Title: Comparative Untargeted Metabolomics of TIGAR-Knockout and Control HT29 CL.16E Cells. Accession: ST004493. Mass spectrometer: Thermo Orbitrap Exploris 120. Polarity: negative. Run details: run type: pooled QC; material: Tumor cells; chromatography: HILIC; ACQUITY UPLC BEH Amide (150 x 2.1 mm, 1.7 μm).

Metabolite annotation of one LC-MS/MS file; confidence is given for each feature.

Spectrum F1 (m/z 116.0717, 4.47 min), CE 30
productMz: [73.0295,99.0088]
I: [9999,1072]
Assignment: C5H10NO2-; most likely C5H11NO2 as [M-H]-. No structure assigned. Likely class: Carboxylic acids and derivatives.
Candidates for C5H11NO2 [M-H]-, with the chance of each: 0.46 3-amino-2-methylbutanoic acid, CC(N)C(C)C(=O)O; 0.04 2-methyl-3-(methylamino)propanoic acid, CNCC(C)C(=O)O; 0.50 none of these

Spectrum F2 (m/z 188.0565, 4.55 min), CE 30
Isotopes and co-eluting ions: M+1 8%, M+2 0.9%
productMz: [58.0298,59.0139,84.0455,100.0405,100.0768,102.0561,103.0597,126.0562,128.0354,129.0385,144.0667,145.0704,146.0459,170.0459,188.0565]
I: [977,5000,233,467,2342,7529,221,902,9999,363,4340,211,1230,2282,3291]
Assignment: Main product ions: 144.0667 C6H10NO3-, 128.0354 C5H6NO3-, 102.0561 C4H8NO2-, 59.0139 C2H3O2-. Level 2: N-acetyl-dl-glutamic acid | C7H11NO5 | [M-H]- | C(CC(NC(C)=O)C(=O)O)C(=O)O

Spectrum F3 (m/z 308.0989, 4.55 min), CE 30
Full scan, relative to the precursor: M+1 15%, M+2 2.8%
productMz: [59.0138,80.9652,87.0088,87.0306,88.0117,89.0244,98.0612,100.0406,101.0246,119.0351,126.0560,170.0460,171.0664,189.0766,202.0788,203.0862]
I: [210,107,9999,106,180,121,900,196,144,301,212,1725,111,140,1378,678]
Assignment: Diagnostic: 59.0138 acetate or sugar cross-ring ion. N-acetylneuraminate, C11H19NO9, [M-H]-, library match (level 2). SMILES C1(C(O)C(O)CO)OC(O)(C(=O)O)CC(O)C1NC(C)=O Ambiguous: Aceneuramic acid (CC(=O)NC(C(O)CC(=O)C(=O)O)C(O)C(O)C(O)CO) fits too.

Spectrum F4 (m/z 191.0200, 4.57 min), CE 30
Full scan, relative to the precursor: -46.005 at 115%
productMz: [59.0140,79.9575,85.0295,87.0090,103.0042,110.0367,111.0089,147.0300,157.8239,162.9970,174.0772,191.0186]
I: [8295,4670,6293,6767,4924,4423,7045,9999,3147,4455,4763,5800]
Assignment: Fragment formulas: 147.0300 C5H7O5-, 111.0089 C5H3O3-, 87.0090 C3H3O3-, 59.0140 C2H3O2-. The ion is C6H7O7-.

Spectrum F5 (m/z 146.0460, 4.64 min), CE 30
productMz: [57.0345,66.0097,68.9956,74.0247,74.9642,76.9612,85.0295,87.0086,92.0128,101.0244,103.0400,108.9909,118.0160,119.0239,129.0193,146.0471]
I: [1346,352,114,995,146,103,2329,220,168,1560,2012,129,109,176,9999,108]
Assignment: The ion is C5H8NO4-.

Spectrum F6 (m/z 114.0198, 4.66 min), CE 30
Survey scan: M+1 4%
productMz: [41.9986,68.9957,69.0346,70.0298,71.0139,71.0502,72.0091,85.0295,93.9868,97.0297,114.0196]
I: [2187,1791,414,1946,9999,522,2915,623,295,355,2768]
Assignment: Fragment formulas: 72.0091 C2H2NO2-, 71.0139 C3H3O2-. The ion is C4H4NO3-.

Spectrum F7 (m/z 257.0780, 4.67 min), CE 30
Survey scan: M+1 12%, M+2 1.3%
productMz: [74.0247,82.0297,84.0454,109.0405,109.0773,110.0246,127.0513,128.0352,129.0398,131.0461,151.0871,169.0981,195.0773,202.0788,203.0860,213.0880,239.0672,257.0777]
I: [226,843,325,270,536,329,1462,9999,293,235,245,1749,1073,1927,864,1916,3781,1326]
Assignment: Fragments: 239.0672 C10H11N2O5-, 128.0352 C5H6NO3-. The ion is C10H13N2O6-.

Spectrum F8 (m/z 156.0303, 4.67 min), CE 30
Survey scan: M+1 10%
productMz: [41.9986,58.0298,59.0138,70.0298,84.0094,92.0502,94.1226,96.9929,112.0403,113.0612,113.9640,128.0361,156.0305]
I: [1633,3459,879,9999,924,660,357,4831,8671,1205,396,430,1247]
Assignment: Main product ions: 112.0403 C5H6NO2-, 70.0298 C3H4NO-. The ion is C6H6NO4-.

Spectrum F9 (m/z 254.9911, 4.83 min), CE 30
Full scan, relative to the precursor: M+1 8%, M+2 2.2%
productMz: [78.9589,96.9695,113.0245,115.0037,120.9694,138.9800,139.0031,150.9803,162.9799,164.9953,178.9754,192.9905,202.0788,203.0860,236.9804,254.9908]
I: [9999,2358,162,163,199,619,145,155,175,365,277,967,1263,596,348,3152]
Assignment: Assigned ions: 236.9804 C6H6O8P-, 192.9905 C5H6O6P-, 162.9799 C4H4O5P-, 96.9695 H2O4P-, 78.9589 O3P-. C6H9O9P, [M-H]-: Ascorbic acid 2-phosphate or an isomer (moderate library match). O=C1OC(C(O)CO)C(O)=C1OP(=O)(O)O

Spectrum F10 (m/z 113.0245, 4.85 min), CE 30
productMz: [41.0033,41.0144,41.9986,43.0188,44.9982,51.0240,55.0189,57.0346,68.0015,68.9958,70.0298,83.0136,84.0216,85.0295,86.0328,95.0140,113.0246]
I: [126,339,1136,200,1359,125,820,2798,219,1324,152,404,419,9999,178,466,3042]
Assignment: Main product ions: 85.0295 C4H5O2-, 57.0346 C3H5O-, 55.0189 C3H3O-, 44.9982 CHO2-. The ion is C5H5O3-. May be an in-source fragment.

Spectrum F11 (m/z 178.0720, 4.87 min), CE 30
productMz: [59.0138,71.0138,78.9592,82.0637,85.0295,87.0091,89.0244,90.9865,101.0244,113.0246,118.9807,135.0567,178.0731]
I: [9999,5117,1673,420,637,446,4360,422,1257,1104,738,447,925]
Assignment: Assigned ions: 89.0244 C3H5O3-, 71.0138 C3H3O2-, 59.0138 C2H3O2-. C6H12NO5-; most likely C6H13NO5 as [M-H]-. No structure assigned.
Candidates for C6H13NO5 [M-H]-, with the chance of each: 0.18 2-amino-6-(hydroxymethyl)oxane-3,4,5-triol, NC1OC(CO)C(O)C(O)C1O; 0.12 2-amino-2,5-bis(hydroxymethyl)oxolane-3,4-diol, NC1(CO)OC(CO)C(O)C1O; 0.10 Glucosamine, NC1C(O)OC(CO)C(O)C1O; 0.05 3-amino-3-deoxy-glucopyranose, NC1C(O)C(O)OC(CO)C1O; 0.55 none of these

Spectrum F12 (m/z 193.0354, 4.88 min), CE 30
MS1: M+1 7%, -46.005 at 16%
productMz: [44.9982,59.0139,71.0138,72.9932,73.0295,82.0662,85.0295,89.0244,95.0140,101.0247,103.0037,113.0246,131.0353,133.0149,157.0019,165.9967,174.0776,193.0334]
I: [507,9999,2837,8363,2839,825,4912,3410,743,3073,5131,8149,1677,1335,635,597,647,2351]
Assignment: Peaks explained: 72.9932 C2HO3-, 59.0139 C2H3O2-. The ion is C6H9O7-.

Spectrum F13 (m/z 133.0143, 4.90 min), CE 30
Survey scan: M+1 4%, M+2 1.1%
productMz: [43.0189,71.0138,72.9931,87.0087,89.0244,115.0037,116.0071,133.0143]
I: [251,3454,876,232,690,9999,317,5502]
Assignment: The precursor loses H2O (water) to 115.0037, CO2 (carbon dioxide) to 89.0244, C2H4O2 (acetic acid) to 72.9931. C4H6O5, seen as [M-H]-. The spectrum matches Malic acid, O=C(O)CC(O)C(=O)O (MSI level 2).

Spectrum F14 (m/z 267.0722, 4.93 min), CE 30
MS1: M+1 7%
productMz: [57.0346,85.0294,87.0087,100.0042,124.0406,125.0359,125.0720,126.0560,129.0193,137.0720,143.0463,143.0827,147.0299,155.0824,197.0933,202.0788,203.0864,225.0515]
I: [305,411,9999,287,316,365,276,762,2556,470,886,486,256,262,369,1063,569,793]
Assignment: Fragments: 129.0193 C5H5O4-, 87.0087 C3H3O3-, 85.0294 C4H5O2-. C9H15O9-; most likely C9H16O9 as [M-H]-. No structure assigned.
Candidates for C9H16O9 [M-H]-, with the chance of each: 0.40 deamino-beta-neuraminic acid, O=C(O)C1(O)CC(O)C(O)C(C(O)C(O)CO)O1; 0.38 siaX, O=C(O)C(=O)CC(O)C(O)C(O)C(O)C(O)CO; 0.22 none of these

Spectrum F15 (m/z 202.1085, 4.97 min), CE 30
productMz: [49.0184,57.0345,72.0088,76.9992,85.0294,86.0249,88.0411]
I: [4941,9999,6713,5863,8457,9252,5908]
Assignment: Main product ions: 86.0249 C3H4NO2-, 85.0294 C4H5O2-, 72.0088 C2H2NO2-, 57.0345 C3H5O-. The ion is C9H16NO4-.

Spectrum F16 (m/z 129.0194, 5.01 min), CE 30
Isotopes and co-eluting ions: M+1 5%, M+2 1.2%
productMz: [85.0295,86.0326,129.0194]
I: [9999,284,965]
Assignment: C5H5O4-; most likely C5H6O4 as [M-H]-. No structure assigned.
Candidates for C5H6O4 [M-H]-, with the chance of each: 0.23 Itaconic acid, C=C(CC(=O)O)C(=O)O; 0.07 O=C1CCC(C(=O)O)O1; 0.07 3-hydroxy-4-oxopent-2-enoic acid, CC(=O)C(O)=CC(=O)O; 0.63 none of these

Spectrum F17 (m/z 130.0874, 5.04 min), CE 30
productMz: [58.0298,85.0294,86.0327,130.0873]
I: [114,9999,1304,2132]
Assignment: The ion is C6H12NO2-.

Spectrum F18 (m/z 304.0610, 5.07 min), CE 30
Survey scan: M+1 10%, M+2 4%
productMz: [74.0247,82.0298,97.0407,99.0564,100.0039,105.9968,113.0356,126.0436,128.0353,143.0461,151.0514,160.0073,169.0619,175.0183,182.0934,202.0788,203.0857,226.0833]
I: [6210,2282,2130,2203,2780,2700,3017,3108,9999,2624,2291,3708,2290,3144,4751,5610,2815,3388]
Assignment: C10H14N3O6S-; most likely C10H15N3O6S as [M-H]-. No structure assigned.

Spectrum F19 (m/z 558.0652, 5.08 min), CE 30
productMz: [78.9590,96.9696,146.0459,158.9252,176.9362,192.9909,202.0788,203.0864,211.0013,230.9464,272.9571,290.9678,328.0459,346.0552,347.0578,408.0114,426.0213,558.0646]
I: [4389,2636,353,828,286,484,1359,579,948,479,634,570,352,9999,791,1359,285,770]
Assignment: Fragments: 211.0013 C5H8O7P-, 96.9696 H2O4P-, 78.9590 O3P-. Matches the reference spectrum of Adenosine 5'-diphosphoribose. Formula C15H23N5O14P2, ion [M-H]-, structure Nc1ncnc2c1ncn2C1OC(COP(=O)(O)OP(=O)(O)OCC2OC(O)C(O)C2O)C(O)C1O. Could also be Nc1ncnc2c1ncn2C1OC(COP(=O)(O)OP(=O)(O)OCC(O)C(O)C(O)C=O)C(O)C1O.

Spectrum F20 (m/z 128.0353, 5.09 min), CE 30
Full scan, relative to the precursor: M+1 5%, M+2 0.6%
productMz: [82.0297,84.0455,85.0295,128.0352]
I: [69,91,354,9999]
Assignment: Main product ions: 85.0295 C4H5O2-, 84.0455 C4H6NO-. The ion is C5H6NO3-.
